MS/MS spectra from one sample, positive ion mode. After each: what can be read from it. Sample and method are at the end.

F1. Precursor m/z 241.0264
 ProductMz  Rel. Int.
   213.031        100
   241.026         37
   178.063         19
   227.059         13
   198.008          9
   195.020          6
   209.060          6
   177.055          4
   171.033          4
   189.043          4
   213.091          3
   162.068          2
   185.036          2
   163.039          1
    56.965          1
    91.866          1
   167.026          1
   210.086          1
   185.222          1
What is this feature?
The ion is C11H10ClO4+. RT 262 s.

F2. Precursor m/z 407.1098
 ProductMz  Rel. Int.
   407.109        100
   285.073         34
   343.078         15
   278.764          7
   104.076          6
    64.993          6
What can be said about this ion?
The ion is C21H20NaO7+. RT 307 s.

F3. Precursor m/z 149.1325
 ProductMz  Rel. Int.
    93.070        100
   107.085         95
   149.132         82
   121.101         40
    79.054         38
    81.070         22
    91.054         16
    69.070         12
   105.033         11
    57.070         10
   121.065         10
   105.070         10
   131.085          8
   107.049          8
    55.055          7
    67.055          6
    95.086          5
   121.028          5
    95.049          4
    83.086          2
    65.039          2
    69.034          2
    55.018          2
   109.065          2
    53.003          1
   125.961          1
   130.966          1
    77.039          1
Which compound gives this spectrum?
The ion is C11H17+. RT 294 s.

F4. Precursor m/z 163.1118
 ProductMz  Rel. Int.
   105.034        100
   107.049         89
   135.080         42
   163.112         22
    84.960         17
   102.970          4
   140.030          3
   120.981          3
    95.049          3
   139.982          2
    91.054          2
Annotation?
The ion is C11H15O+. RT 304 s.
Possible structures for C11H16O2 [M+H-H2O]+ (probability): 1-(4-ethoxyphenyl)propan-1-ol, CCOc1ccc(C(O)CC)cc1 (0.17) | something else (0.83)

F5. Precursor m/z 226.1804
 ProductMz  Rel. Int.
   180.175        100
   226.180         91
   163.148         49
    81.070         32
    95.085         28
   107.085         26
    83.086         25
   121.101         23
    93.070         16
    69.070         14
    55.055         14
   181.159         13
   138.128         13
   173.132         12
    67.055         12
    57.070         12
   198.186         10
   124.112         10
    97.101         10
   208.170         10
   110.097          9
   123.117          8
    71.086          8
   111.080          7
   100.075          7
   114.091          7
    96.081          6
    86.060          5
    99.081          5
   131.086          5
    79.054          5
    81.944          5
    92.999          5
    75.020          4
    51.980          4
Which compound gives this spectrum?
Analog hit: FA 13:1;O2 | [M+H-H2O]+ | delta -0.9840 | +HN -O. That gives C13H24NO2+. Likely change: O replaced by NH (such as acid to amide). Treat the relationship as a lead only. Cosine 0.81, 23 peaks. RT 315 s.

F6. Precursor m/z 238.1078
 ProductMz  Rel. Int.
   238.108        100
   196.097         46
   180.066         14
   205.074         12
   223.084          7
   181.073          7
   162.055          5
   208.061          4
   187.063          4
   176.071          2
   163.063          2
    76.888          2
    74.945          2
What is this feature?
Likely formula C12H15NO4 ([M+H]+, ion C12H16NO4+). RT 280 s.
Possible structures for C12H15NO4 [M+H]+ (probability): 5,6,7-trimethoxy-2,3-dihydro-1H-quinolin-4-one, COc1cc2c(c(OC)c1OC)C(=O)CCN2 (0.09) | 6,7,8-trimethoxy-3,4-dihydro-1H-quinolin-2-one, COc1cc2c(c(OC)c1OC)NC(=O)CC2 (0.07) | something else (0.84)

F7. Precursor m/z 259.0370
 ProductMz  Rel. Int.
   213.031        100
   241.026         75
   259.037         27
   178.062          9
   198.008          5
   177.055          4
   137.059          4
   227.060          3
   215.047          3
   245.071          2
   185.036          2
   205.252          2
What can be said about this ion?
Likely formula C11H11ClO5 ([M+H]+, ion C11H12ClO5+). RT 263 s.
Possible structures for C11H11ClO5 [M+H]+ (probability): COc1cc2c(c(O)c1Cl)C(=O)OC(C)C2O (0.06) | 5-chloro-4-hydroxy-6-methoxymellein, COc1cc(O)c2c(c1Cl)C(O)C(C)OC2=O (0.05) | something else (0.89)

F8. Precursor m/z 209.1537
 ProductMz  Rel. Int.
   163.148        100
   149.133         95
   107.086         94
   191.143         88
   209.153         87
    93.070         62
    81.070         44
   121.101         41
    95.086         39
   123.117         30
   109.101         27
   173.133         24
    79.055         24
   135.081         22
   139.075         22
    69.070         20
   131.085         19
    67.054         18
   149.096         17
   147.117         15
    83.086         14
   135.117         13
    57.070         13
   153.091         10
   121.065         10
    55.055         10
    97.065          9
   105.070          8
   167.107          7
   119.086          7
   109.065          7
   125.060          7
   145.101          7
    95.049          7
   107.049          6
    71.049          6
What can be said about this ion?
The ion is C13H21O2+. RT 293 s.

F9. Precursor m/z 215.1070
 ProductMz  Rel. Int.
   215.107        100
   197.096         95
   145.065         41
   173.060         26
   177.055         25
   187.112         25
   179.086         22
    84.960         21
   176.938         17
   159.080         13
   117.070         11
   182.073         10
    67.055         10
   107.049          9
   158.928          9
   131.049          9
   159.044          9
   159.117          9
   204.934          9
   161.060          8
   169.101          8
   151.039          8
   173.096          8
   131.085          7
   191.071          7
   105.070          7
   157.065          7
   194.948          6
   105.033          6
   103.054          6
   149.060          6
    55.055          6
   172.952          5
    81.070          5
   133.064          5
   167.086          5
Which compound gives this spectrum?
The ion is C14H15O2+. RT 317 s.

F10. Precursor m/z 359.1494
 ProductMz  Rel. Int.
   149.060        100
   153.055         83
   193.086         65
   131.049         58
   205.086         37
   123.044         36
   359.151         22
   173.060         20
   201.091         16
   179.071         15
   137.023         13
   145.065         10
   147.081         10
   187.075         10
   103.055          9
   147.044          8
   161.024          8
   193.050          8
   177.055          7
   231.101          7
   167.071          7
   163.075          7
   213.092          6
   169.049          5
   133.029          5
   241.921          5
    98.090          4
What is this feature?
The ion is C20H23O6+. RT 281 s.

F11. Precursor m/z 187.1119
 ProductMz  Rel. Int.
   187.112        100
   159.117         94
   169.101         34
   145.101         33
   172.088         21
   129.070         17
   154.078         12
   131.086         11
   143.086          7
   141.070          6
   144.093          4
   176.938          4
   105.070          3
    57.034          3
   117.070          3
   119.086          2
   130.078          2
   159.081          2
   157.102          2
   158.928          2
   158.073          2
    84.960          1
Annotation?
The ion is C13H15O+. RT 285 s.

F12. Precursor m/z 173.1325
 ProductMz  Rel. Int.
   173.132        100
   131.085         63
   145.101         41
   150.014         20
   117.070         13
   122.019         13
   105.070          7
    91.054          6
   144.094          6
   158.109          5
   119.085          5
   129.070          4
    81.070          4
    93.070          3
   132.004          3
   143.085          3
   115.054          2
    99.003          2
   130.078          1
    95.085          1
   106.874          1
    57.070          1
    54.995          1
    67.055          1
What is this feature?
The ion is C13H17+. RT 296 s.
Possible structures (probability): 4,6,7-trimethyl-1,2,3,4-tetrahydronaphthalen-1-ol, Cc1cc2c(cc1C)C(O)CCC2C as [M+H-H2O]+ (0.10) | 2,2,4,7-tetramethyl-1,3-dihydroinden-1-ol, Cc1ccc(C)c2c1CC(C)(C)C2O as [M+H-H2O]+ (0.04) | 1,1,6-Trimethyl-1,2-dihydronaphthalene, Cc1ccc2c(c1)C=CCC2(C)C as [M+H]+ (0.03) | something else (0.83)

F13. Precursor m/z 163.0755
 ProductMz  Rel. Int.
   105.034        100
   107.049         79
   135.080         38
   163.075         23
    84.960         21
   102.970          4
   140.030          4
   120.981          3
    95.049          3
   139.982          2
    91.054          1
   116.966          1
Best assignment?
The ion is C10H11O2+. RT 303 s.
Possible structures for C10H10O2 [M+H]+ (probability): Allyl benzoate, C=CCOC(=O)c1ccccc1 (0.40) | 1-phenylbutane-1,2-dione, CCC(=O)C(=O)c1ccccc1 (0.11) | something else (0.49)

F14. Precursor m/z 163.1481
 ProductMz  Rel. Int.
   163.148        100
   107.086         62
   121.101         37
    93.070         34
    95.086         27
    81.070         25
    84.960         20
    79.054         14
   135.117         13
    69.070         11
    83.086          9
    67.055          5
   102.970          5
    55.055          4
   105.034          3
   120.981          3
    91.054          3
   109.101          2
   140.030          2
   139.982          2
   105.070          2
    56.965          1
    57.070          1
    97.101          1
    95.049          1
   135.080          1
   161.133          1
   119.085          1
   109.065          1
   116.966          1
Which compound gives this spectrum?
The ion is C12H19+. RT 294 s.

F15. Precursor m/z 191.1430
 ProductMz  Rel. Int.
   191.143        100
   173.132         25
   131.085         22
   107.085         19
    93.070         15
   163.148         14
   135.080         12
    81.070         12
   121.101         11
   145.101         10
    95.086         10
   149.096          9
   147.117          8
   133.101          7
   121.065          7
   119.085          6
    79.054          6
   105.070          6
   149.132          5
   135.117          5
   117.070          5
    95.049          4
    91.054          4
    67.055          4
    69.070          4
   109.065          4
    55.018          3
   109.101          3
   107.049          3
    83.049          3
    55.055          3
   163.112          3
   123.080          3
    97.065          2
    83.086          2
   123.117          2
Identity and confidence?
The ion is C13H19O+. RT 295 s.

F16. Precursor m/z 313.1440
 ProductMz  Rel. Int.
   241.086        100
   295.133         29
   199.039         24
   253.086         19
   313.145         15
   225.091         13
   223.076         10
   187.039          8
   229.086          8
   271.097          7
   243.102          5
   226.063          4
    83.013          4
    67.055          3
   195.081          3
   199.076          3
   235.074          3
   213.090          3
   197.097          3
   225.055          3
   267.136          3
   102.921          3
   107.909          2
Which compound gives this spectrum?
The ion is C19H21O4+. RT 269 s.

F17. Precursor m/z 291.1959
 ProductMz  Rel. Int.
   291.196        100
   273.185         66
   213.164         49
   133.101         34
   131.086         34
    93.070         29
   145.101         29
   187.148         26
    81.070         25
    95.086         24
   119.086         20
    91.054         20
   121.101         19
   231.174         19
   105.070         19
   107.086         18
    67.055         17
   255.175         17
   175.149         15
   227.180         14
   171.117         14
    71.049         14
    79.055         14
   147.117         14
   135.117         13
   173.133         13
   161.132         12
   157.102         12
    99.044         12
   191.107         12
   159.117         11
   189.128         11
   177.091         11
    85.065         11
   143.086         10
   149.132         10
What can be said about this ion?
Level 3: related to the [M+H-H2O]+ ion of Carboprostacyclin, CCCCCC(O)C=CC1C(O)CC2CC(=CCCCC(=O)O)CC21, with -C3H6 (-42.0470 Da). That gives C18H27O3+. Treat the relationship as a lead only. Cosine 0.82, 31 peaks. RT 271 s.

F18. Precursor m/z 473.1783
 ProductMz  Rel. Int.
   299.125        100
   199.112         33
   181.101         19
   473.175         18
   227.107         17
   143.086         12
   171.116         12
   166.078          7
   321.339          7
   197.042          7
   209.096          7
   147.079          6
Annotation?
Likely formula C23H30O9 ([M+Na]+, ion C23H30NaO9+). RT 298 s.
Possible structures for C23H30O9 [M+Na]+ (probability): C=CC1(C)CC(OC(=O)C(=C)C(O)COC(C)=O)C(C(=C)C(=O)OC)C(=O)C1C(=C)CO (in silico) (0.13) | C#CC1(C)CC(OC(=O)C(=CCOC(C)=O)CO)C(C(=C)C(=O)OC)C(O)C1C(=C)CO (in silico) (0.07) | something else (0.80)

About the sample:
Acquired on: Q Exactive
Preparation in this study: Pooled natural product library plates 8, 10, 18, 20 and 28 analysed by LC-MS/MS on a Q Exactive with varying in-source fragmentation energies and ddMS2 collision energies.
Method: ddMS2 collision energy 10 eV with in-source fragmentation
Material: NIH natural products library pooled plates 8, 10, 18, 20, 28
Run type: standard
Data set: IIN - Benchmarking dataset - NIH Natural Products - Dilutions and in-source fragmentation experiments
MassIVE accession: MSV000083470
